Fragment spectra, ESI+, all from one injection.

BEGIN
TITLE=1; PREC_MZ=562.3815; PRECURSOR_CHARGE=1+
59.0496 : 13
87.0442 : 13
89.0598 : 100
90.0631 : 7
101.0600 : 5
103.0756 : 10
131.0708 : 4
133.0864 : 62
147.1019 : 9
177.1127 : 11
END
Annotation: Ion C25H56NO12+, likely [M+NH4]+ of C25H52O12; structure open. Likely class: Organooxygen compounds. Estimated probability 0.98. Retention time: 183 s.
Annotated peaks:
- 59.0496: C3H7O+
- 87.0442: C4H7O2+
- 89.0598: C4H9O2+
- 101.0600: C5H9O2+
- 103.0756: C5H11O2+
- 131.0708: C6H11O3+
- 133.0864: C6H13O3+
- 147.1019: C7H15O3+
- 177.1127: C8H17O4+
Chance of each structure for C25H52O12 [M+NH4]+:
- CC(C)OCCOCCOCCOCCOCCOCCOCCOCCOCCOCCOCCO: 6%
- CCOCCOCCOCCOCCOCCOCCOCCOCCOCCOCCOCCOC: 5%
- CC(COCCOCCOCCOCCOCCO)OCC(C)OCC(C)OCCOCCOCCO (in silico): 4%
- none of these: 85%

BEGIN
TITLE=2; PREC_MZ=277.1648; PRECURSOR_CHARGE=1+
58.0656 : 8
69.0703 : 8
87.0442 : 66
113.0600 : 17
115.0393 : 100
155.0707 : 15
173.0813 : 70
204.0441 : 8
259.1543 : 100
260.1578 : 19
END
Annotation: Ion C13H25O6+, likely [M+H]+ of C13H24O6; structure open. Likely class: Fatty Acyls. Estimated probability 0.99. Retention time: 185 s.
Annotated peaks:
- 69.0703: C5H9+
- 87.0442: C4H7O2+
- 113.0600: C6H9O2+
- 115.0393: C5H7O3+
- 173.0813: C8H13O4+
- 259.1543: C13H23O5+

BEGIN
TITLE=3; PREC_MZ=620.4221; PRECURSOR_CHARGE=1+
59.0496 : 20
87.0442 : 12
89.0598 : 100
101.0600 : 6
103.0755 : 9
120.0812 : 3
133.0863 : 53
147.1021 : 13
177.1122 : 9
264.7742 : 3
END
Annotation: Ion C28H62NO13+, likely [M+NH4]+ of C28H58O13; structure open. Likely class: Organooxygen compounds. Estimated probability 0.94. Retention time: 195 s.
Annotated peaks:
- 59.0496: C3H7O+
- 87.0442: C4H7O2+
- 89.0598: C4H9O2+
- 101.0600: C5H9O2+
- 103.0755: C5H11O2+
- 133.0863: C6H13O3+
- 147.1021: C7H15O3+
- 177.1122: C8H17O4+

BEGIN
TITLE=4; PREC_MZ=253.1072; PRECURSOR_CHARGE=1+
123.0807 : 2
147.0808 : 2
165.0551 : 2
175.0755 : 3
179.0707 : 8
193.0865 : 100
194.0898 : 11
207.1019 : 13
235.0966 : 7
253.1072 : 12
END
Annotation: Ion C13H17O5+, likely [M+H]+ of C13H16O5; structure open. Estimated probability 0.89. Retention time: 196 s.
Annotated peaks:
- 179.0707: C10H11O3+
- 193.0865: C11H13O3+
- 207.1019: C12H15O3+
- 235.0966: C13H15O4+
- 253.1072: C13H17O5+ (precursor)

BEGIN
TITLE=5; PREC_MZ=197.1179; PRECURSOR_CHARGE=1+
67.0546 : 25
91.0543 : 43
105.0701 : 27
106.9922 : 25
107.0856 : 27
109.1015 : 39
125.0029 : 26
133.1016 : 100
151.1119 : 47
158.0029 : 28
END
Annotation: Ion formula C11H17O3+; adduct and structure open. Estimated probability 1.00. Retention time: 197 s.
Annotated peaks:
- 67.0546: C5H7+
- 91.0543: C7H7+
- 105.0701: C8H9+
- 107.0856: C8H11+
- 109.1015: C8H13+
- 133.1016: C10H13+
- 151.1119: C10H15O+

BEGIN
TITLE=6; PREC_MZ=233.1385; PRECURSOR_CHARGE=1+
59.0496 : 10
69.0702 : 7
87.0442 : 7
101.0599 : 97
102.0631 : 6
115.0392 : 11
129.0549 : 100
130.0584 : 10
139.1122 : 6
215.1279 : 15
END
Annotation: Ion C11H21O5+, likely [M+H]+ of C11H20O5; structure open. Estimated probability 0.99. Retention time: 201 s.
Annotated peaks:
- 59.0496: C3H7O+
- 69.0702: C5H9+
- 87.0442: C4H7O2+
- 101.0599: C5H9O2+
- 115.0392: C5H7O3+
- 129.0549: C6H9O3+
- 139.1122: C9H15O+
- 215.1279: C11H19O4+

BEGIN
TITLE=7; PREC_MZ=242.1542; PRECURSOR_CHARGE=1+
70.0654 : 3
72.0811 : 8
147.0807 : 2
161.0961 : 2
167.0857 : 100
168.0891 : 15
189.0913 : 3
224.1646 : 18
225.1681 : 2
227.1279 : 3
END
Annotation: Ion formula C16H20NO+; adduct and structure open. Likely class: Benzene and substituted derivatives. Estimated probability 1.00. Retention time: 203 s.
Annotated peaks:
- 72.0811: C4H10N+
- 167.0857: C13H11+

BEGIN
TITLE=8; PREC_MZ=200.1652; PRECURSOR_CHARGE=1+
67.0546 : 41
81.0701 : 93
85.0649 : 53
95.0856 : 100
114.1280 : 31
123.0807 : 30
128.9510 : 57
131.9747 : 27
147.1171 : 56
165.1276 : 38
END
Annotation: Ion formula C11H22NO2+; adduct and structure open. Estimated probability 0.96. Retention time: 209 s.
Annotated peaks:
- 67.0546: C5H7+
- 81.0701: C6H9+
- 85.0649: C5H9O+
- 95.0856: C7H11+
- 123.0807: C8H11O+
- 147.1171: C11H15+
- 165.1276: C11H17O+

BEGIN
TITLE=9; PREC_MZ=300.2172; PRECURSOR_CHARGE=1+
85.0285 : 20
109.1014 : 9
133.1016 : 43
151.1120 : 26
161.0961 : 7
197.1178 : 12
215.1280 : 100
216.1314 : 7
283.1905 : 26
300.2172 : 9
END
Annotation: Ion formula C16H30NO4+; adduct and structure open. Estimated probability 0.99. Retention time: 211 s.
Annotated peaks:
- 85.0285: C4H5O2+
- 109.1014: C8H13+
- 133.1016: C10H13+
- 151.1120: C10H15O+
- 161.0961: C11H13O+
- 197.1178: C11H17O3+
- 215.1280: C11H19O4+
- 283.1905: C16H27O4+
- 300.2172: C16H30NO4+ (precursor)

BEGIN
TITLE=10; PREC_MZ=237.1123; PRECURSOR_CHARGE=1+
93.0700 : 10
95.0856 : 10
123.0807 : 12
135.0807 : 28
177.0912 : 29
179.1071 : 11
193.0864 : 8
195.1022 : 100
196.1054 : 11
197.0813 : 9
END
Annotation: Ion formula C13H17O4+; adduct and structure open. Estimated probability 0.99. Retention time: 220 s.
Annotated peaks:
- 93.0700: C7H9+
- 95.0856: C7H11+
- 123.0807: C8H11O+
- 135.0807: C9H11O+
- 177.0912: C11H13O2+
- 179.1071: C11H15O2+
- 193.0864: C11H13O3+
- 195.1022: C11H15O3+
- 197.0813: C10H13O4+

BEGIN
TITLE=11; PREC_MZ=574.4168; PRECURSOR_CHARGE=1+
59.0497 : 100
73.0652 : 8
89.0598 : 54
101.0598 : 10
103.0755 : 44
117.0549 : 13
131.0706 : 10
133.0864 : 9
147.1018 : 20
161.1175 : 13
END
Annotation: Ion C27H60NO11+, likely [M+NH4]+ of C27H56O11; structure open. Likely class: Organooxygen compounds. Estimated probability 0.95. Retention time: 221 s.
Annotated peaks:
- 59.0497: C3H7O+
- 73.0652: C4H9O+
- 89.0598: C4H9O2+
- 101.0598: C5H9O2+
- 103.0755: C5H11O2+
- 117.0549: C5H9O3+
- 131.0706: C6H11O3+
- 133.0864: C6H13O3+
- 147.1018: C7H15O3+
- 161.1175: C8H17O3+

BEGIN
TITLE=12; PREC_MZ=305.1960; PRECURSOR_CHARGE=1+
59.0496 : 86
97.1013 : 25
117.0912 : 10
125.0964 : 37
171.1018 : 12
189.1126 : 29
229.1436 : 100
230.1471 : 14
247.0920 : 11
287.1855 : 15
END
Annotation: Ion C15H29O6+, likely [M+H]+ of C15H28O6; structure open. Estimated probability 0.98. Retention time: 222 s.
Annotated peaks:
- 59.0496: C3H7O+
- 97.1013: C7H13+
- 117.0912: C6H13O2+
- 125.0964: C8H13O+
- 171.1018: C9H15O3+
- 189.1126: C9H17O4+
- 229.1436: C12H21O4+
- 287.1855: C15H27O5+
Chance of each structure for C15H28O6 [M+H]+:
- 9-[2-(2-hydroxypropoxy)propoxy]-9-oxononanoic acid, CC(O)COC(C)COC(=O)CCCCCCCC(=O)O: 5%
- bis(3-hydroxypropyl) nonanedioate, O=C(CCCCCCCC(=O)OCCCO)OCCCO: 4%
- bis(2-hydroxypropyl) nonanedioate, CC(O)COC(=O)CCCCCCCC(=O)OCC(C)O: 3%
- none of these: 88%

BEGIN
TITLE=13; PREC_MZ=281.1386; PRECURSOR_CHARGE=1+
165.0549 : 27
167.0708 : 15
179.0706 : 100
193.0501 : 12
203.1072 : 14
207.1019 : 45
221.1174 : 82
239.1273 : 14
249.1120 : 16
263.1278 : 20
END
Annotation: Ion formula C15H21O5+; adduct and structure open. Estimated probability 1.00. Retention time: 223 s.
Annotated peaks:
- 165.0549: C9H9O3+
- 167.0708: C9H11O3+
- 179.0706: C10H11O3+
- 193.0501: C10H9O4+
- 203.1072: C13H15O2+
- 207.1019: C12H15O3+
- 221.1174: C13H17O3+
- 239.1273: C13H19O4+
- 249.1120: C14H17O4+
- 263.1278: C15H19O4+

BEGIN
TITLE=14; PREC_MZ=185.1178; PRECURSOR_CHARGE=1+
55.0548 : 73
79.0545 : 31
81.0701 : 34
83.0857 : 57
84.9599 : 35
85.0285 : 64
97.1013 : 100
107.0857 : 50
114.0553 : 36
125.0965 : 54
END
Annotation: Ion formula C10H17O3+; adduct and structure open. Estimated probability 0.92. Retention time: 224 s.
Annotated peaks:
- 55.0548: C4H7+
- 79.0545: C6H7+
- 81.0701: C6H9+
- 83.0857: C6H11+
- 85.0285: C4H5O2+
- 97.1013: C7H13+
- 107.0857: C8H11+
- 125.0965: C8H13O+
Chance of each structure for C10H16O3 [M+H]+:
- 1-Acetylcyclohexyl acetate, CC(=O)OC1(C(C)=O)CCCCC1: 11%
- none of these: 89%

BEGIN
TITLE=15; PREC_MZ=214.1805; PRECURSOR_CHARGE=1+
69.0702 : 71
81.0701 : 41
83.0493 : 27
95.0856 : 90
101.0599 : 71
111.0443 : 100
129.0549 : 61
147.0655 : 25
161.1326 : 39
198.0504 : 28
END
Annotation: Ion formula C12H24NO2+; adduct and structure open. Estimated probability 0.99. Retention time: 229 s.
Annotated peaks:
- 69.0702: C5H9+
- 81.0701: C6H9+
- 83.0493: C5H7O+
- 95.0856: C7H11+
- 101.0599: C5H9O2+
- 111.0443: C6H7O2+
- 161.1326: C12H17+

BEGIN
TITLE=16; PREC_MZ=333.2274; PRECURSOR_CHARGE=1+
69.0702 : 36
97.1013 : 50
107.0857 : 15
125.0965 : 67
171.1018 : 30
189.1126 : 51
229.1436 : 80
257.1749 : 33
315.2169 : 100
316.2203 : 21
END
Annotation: Ion C17H33O6+, likely [M+H]+ of C17H32O6; structure open. Likely class: Fatty Acyls. Estimated probability 0.99. Retention time: 244 s.
Annotated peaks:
- 69.0702: C5H9+
- 97.1013: C7H13+
- 107.0857: C8H11+
- 125.0965: C8H13O+
- 171.1018: C9H15O3+
- 189.1126: C9H17O4+
- 229.1436: C12H21O4+
- 257.1749: C14H25O4+
- 315.2169: C17H31O5+

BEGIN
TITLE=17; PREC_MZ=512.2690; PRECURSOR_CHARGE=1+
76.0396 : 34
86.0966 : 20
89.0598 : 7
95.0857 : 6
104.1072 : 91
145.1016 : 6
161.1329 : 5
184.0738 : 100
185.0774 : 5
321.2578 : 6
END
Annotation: Formula C24H35F2N5O5 ([M+H]+), rings plus double bonds: 9. No structure assigned. Retention time: 245 s.
Annotated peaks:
- 76.0396: C2H6NO2+
- 86.0966: C5H12N+
- 95.0857: C7H11+
- 104.1072: C5H14NO+
- 161.1329: C12H17+
- 184.0738: C4H11FN3O4+

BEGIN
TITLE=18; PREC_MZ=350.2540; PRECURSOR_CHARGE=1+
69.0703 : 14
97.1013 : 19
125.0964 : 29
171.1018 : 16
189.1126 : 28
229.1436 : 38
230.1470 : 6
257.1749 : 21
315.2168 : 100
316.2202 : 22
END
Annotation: Ion C17H36NO6+, likely [M+NH4]+ of C17H32O6; structure open. Likely class: Fatty Acyls. Estimated probability 0.99. Retention time: 246 s.
Annotated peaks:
- 69.0703: C5H9+
- 97.1013: C7H13+
- 125.0964: C8H13O+
- 171.1018: C9H15O3+
- 189.1126: C9H17O4+
- 257.1749: C14H25O4+
- 315.2168: C17H31O5+

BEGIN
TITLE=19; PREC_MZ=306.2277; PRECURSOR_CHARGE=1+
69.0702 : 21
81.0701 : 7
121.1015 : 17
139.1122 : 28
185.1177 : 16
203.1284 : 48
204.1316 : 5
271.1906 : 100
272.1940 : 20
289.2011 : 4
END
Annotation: Ion C15H32NO5+, likely [M+NH4]+ of C15H28O5; structure open. Estimated probability 0.99. Retention time: 248 s.
Annotated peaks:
- 69.0702: C5H9+
- 81.0701: C6H9+
- 121.1015: C9H13+
- 139.1122: C9H15O+
- 203.1284: C10H19O4+
- 271.1906: C15H27O4+
Chance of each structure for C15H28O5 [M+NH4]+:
- neopentyl glycol sebacate, CC(C)(CO)COC(=O)CCCCCCCCC(=O)O: 44%
- none of these: 56%

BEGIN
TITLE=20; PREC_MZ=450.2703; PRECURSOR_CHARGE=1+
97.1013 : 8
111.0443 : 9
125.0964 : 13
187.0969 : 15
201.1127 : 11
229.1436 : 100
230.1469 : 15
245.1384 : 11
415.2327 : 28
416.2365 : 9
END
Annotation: Ion C21H40NO9+, likely [M+NH4]+ of C21H36O9; structure open. Estimated probability 0.92. Retention time: 250 s.
Annotated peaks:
- 97.1013: C7H13+
- 111.0443: C6H7O2+
- 125.0964: C8H13O+
- 187.0969: C9H15O4+
- 201.1127: C10H17O4+
- 229.1436: C12H21O4+
- 245.1384: C12H21O5+
- 415.2327: C21H35O8+

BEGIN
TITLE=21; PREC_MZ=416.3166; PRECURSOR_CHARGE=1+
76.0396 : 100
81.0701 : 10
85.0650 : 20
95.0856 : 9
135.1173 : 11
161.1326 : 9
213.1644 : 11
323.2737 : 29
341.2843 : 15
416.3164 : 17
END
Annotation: Ion formula C26H42NO3+; adduct and structure open. Likely class: Steroids and steroid derivatives. Estimated probability 1.00. Retention time: 257 s.
Annotated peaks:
- 76.0396: C2H6NO2+
- 81.0701: C6H9+
- 85.0650: C5H9O+
- 95.0856: C7H11+
- 135.1173: C10H15+
- 161.1326: C12H17+
- 213.1644: C16H21+
- 323.2737: C24H35+
- 341.2843: C24H37O+
- 416.3164: C26H42NO3+ (precursor)

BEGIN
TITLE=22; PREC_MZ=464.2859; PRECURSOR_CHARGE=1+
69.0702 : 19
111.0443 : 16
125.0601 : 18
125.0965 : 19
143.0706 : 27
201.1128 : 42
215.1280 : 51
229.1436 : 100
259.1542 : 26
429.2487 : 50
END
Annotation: Ion C22H42NO9+, likely [M+NH4]+ of C22H38O9; structure open. Estimated probability 0.91. Retention time: 260 s.
Annotated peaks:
- 69.0702: C5H9+
- 111.0443: C6H7O2+
- 125.0601: C7H9O2+
- 125.0965: C8H13O+
- 143.0706: C7H11O3+
- 201.1128: C10H17O4+
- 215.1280: C11H19O4+
- 229.1436: C12H21O4+
- 259.1542: C13H23O5+
- 429.2487: C22H37O8+

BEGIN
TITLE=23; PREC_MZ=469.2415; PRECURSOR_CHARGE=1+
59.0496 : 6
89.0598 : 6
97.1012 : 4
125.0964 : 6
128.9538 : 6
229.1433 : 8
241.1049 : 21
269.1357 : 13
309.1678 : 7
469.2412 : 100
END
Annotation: Ion C22H38NaO9+, likely [M+Na]+ of C22H38O9; structure open. Estimated probability 0.96. Retention time: 262 s.
Annotated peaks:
- 59.0496: C3H7O+
- 89.0598: C4H9O2+
- 97.1012: C7H13+
- 125.0964: C8H13O+
- 229.1433: C12H21O4+
- 241.1049: C10H18NaO5+
- 269.1357: C12H22NaO5+
- 309.1678: C15H26NaO5+
- 469.2412: C22H38NaO9+ (precursor)

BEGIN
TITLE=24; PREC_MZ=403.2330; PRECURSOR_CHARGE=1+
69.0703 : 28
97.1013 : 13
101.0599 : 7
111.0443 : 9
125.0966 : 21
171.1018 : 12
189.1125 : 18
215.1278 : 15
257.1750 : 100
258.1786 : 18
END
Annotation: Ion C20H35O8+, likely [M+H]+ of C20H34O8; structure open. Estimated probability 0.97. Retention time: 263 s.
Annotated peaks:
- 69.0703: C5H9+
- 97.1013: C7H13+
- 101.0599: C5H9O2+
- 111.0443: C6H7O2+
- 125.0966: C8H13O+
- 171.1018: C9H15O3+
- 189.1125: C9H17O4+
- 215.1278: C11H19O4+
- 257.1750: C14H25O4+
Chance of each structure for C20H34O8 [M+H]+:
- CC(C)(COC(=O)CCCCCCCC(=O)O)COC(=O)CCCCC(=O)O (in silico): 18%
- none of these: 82%

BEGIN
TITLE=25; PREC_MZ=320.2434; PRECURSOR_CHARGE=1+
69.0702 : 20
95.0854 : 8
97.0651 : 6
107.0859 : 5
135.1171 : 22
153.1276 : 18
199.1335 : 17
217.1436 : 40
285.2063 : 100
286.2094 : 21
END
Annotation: Ion C16H34NO5+, likely [M+NH4]+ of C16H30O5; structure open. Estimated probability 0.99. Retention time: 266 s.
Annotated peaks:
- 69.0702: C5H9+
- 95.0854: C7H11+
- 97.0651: C6H9O+
- 107.0859: C8H11+
- 135.1171: C10H15+
- 153.1276: C10H17O+
- 217.1436: C11H21O4+
- 285.2063: C16H29O4+

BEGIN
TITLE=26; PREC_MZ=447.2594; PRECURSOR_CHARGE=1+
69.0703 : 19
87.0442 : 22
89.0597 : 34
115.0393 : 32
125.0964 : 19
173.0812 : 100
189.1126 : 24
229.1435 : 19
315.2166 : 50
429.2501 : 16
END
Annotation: Ion C22H39O9+, likely [M+H]+ of C22H38O9; structure open. Estimated probability 0.93. Retention time: 271 s.
Annotated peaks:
- 69.0703: C5H9+
- 87.0442: C4H7O2+
- 89.0597: C4H9O2+
- 115.0393: C5H7O3+
- 125.0964: C8H13O+
- 173.0812: C8H13O4+
- 189.1126: C9H17O4+
- 229.1435: C12H21O4+
- 315.2166: C17H31O5+
- 429.2501: C22H37O8+

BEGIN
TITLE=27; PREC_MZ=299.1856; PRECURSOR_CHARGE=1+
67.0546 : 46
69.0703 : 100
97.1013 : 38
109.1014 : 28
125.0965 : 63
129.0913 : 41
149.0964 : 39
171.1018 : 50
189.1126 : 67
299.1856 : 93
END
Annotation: Ion formula C16H27O5+; adduct and structure open. Estimated probability 0.99. Retention time: 272 s.
Annotated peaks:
- 67.0546: C5H7+
- 69.0703: C5H9+
- 97.1013: C7H13+
- 109.1014: C8H13+
- 125.0965: C8H13O+
- 129.0913: C7H13O2+
- 149.0964: C10H13O+
- 171.1018: C9H15O3+
- 189.1126: C9H17O4+
- 299.1856: C16H27O5+ (precursor)

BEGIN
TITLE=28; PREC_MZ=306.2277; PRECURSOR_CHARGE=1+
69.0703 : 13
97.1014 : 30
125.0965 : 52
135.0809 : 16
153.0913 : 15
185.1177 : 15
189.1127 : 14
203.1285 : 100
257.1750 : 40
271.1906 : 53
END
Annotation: Ion C15H32NO5+, likely [M+NH4]+ of C15H28O5; structure open. Estimated probability 1.00. Retention time: 275 s.
Annotated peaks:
- 69.0703: C5H9+
- 97.1014: C7H13+
- 125.0965: C8H13O+
- 135.0809: C9H11O+
- 153.0913: C9H13O2+
- 189.1127: C9H17O4+
- 203.1285: C10H19O4+
- 257.1750: C14H25O4+
- 271.1906: C15H27O4+
Chance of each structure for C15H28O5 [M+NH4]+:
- COC(=O)CCCCCCCC(=O)OCC(C)(C)CO (in silico): 12%
- neopentyl glycol sebacate, CC(C)(CO)COC(=O)CCCCCCCCC(=O)O: 9%
- none of these: 79%

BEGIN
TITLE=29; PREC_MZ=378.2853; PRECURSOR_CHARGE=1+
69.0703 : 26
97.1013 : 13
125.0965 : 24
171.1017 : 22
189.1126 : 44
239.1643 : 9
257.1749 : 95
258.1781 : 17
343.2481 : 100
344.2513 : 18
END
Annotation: Ion C19H40NO6+, likely [M+NH4]+ of C19H36O6; structure open. Estimated probability 0.99. Retention time: 276 s.
Annotated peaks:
- 69.0703: C5H9+
- 97.1013: C7H13+
- 125.0965: C8H13O+
- 171.1017: C9H15O3+
- 189.1126: C9H17O4+
- 343.2481: C19H35O5+
Chance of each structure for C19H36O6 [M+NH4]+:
- CC(C)(CO)COC(=O)CCCCCCCC(=O)OCC(C)(C)CO (in silico): 19%
- bis(5-hydroxypentyl) nonanedioate, O=C(CCCCCCCC(=O)OCCCCCO)OCCCCCO: 4%
- none of these: 77%

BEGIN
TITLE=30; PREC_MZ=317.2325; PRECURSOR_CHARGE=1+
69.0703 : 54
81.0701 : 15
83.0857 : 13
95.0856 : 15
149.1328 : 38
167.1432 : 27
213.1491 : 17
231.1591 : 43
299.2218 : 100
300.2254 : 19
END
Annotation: Ion C17H33O5+, likely [M+H]+ of C17H32O5; structure open. Estimated probability 0.98. Retention time: 282 s.
Annotated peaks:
- 69.0703: C5H9+
- 81.0701: C6H9+
- 83.0857: C6H11+
- 95.0856: C7H11+
- 149.1328: C11H17+
- 167.1432: C11H19O+
- 213.1491: C12H21O3+
- 231.1591: C12H23O4+
- 299.2218: C17H31O4+
Chance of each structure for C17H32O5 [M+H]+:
- CC(C)(CO)COC(=O)CCCCCCCCCCC(=O)O (in silico): 21%
- 12-(5-hydroxypentoxy)-12-oxododecanoic acid, O=C(O)CCCCCCCCCCC(=O)OCCCCCO: 5%
- none of these: 74%

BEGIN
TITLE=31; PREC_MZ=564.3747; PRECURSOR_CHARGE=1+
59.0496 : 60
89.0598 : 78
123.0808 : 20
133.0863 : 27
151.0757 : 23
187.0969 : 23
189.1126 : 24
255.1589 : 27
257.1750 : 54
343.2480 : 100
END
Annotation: Ion C28H54NO10+, likely [M+NH4]+ of C28H50O10; structure open. Estimated probability 0.90. Retention time: 285 s.
Annotated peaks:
- 59.0496: C3H7O+
- 89.0598: C4H9O2+
- 123.0808: C8H11O+
- 133.0863: C6H13O3+
- 151.0757: C9H11O2+
- 187.0969: C9H15O4+
- 189.1126: C9H17O4+
- 255.1589: C14H23O4+
- 257.1750: C14H25O4+
- 343.2480: C19H35O5+

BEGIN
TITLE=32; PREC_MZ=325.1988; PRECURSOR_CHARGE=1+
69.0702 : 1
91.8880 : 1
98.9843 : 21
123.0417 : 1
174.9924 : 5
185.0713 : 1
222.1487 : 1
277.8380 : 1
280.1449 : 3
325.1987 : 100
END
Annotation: Ion C16H30NaO5+, likely [M+Na]+ of C16H30O5; structure open. This ion alone may not settle the call. Estimated probability 0.92. Retention time: 292 s.

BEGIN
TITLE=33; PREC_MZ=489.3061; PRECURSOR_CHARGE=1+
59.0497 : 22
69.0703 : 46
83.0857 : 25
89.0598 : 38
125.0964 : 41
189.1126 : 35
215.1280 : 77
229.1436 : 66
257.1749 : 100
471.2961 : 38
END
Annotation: Ion C25H45O9+, likely [M+H]+ of C25H44O9; structure open. Estimated probability 0.94. Retention time: 295 s.
Annotated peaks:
- 59.0497: C3H7O+
- 69.0703: C5H9+
- 83.0857: C6H11+
- 89.0598: C4H9O2+
- 125.0964: C8H13O+
- 189.1126: C9H17O4+
- 215.1280: C11H19O4+
- 229.1436: C12H21O4+
- 257.1749: C14H25O4+
- 471.2961: C25H43O8+

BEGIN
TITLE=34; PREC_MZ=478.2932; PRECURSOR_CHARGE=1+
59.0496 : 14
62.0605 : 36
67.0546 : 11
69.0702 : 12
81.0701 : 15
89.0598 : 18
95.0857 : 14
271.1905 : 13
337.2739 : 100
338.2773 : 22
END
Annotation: LPE 18:2, C23H44NO7P, [M+H]+; lysophosphatidylethanolamine by its class-specific fragments. Retention time: 302 s.
Annotated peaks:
- 59.0496: C3H7O+
- 62.0605: C2H8NO+
- 67.0546: C5H7+
- 69.0702: C5H9+
- 81.0701: C6H9+
- 89.0598: C4H9O2+
- 95.0857: C7H11+
- 271.1905: C15H27O4+
- 337.2739: C21H37O3+

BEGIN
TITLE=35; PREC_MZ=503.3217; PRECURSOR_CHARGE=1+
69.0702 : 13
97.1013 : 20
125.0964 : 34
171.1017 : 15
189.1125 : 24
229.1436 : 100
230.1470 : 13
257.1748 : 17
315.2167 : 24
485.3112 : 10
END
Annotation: Ion C26H47O9+, likely [M+H]+ of C26H46O9; structure open. Estimated probability 0.79. Retention time: 307 s.
Annotated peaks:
- 69.0702: C5H9+
- 97.1013: C7H13+
- 125.0964: C8H13O+
- 171.1017: C9H15O3+
- 189.1125: C9H17O4+
- 229.1436: C12H21O4+
- 257.1748: C14H25O4+
- 315.2167: C17H31O5+
- 485.3112: C26H45O8+

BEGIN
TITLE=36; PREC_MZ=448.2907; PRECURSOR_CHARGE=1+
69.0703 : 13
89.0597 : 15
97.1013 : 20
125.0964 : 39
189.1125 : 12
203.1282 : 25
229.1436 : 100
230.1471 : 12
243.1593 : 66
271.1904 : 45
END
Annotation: Ion C22H42NO8+, likely [M+NH4]+ of C22H38O8; structure open. Estimated probability 0.97. Retention time: 308 s.
Annotated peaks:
- 69.0703: C5H9+
- 89.0597: C4H9O2+
- 97.1013: C7H13+
- 125.0964: C8H13O+
- 189.1125: C9H17O4+
- 203.1282: C10H19O4+
- 229.1436: C12H21O4+
- 243.1593: C13H23O4+
- 271.1904: C15H27O4+

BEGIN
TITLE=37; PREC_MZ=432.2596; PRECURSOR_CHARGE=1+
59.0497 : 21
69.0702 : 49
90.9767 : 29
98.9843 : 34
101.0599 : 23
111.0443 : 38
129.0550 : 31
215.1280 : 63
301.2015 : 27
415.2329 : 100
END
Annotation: Tentative composition C21H38NO8+. Estimated probability 0.88. Retention time: 311 s.
Annotated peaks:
- 59.0497: C3H7O+
- 69.0702: C5H9+
- 101.0599: C5H9O2+
- 111.0443: C6H7O2+
- 129.0550: C6H9O3+
- 215.1280: C11H19O4+
- 301.2015: C16H29O5+
- 415.2329: C21H35O8+

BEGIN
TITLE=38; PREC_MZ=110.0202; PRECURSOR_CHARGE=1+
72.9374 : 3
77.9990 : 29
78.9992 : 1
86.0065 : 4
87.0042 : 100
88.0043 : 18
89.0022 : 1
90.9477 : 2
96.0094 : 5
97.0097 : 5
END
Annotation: Not annotated. Retention time: 312 s.

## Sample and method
Species: Homo sapiens
MS platform: Q Exactive
Study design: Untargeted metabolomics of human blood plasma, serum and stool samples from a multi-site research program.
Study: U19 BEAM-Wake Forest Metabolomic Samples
